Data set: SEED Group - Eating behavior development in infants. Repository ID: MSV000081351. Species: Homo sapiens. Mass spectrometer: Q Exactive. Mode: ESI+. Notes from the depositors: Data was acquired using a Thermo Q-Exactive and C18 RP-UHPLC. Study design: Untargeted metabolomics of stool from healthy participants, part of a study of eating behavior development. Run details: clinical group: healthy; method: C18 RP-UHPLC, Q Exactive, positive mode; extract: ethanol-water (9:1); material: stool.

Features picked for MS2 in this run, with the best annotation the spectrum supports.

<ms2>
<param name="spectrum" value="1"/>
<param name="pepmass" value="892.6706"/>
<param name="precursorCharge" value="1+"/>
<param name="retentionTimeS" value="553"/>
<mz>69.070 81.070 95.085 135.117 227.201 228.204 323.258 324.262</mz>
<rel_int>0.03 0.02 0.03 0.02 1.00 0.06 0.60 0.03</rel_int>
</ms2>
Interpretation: No confident match or formula.

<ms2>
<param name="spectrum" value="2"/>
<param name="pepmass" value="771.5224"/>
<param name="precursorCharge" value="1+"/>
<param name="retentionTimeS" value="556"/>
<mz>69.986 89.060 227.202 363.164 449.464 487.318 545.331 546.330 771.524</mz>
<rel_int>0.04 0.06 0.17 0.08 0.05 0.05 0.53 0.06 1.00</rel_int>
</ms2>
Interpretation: No confident match or formula.

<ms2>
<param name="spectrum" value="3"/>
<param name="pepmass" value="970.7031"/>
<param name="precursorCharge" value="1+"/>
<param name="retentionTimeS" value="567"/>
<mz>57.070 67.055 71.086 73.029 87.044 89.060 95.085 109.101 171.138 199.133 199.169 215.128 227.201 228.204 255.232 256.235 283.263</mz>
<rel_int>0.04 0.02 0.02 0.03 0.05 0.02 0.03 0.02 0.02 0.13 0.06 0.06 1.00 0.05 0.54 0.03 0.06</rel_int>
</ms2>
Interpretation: Not annotated.

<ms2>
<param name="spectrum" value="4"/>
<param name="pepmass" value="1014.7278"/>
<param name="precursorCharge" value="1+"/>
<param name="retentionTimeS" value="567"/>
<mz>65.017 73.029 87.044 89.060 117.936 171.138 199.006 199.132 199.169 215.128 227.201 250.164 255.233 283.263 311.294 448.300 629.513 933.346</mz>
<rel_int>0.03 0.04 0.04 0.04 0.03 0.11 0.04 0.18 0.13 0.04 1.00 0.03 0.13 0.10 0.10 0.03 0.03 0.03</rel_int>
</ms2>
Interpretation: No confident match or formula.

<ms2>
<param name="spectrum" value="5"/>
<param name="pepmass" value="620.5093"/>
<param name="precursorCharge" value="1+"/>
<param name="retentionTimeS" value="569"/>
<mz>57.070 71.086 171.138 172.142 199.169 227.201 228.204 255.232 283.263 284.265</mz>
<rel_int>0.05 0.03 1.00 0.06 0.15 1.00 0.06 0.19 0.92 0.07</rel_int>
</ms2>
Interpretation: The ion is C34H70NO8+. Class: Fatty Acyls.
Peak assignments: 57.070 C4H9+; 171.138 C10H19O2+; 199.169 C12H23O2+; 227.201 C14H27O2+; 255.232 C16H31O2+; 283.263 C18H35O2+
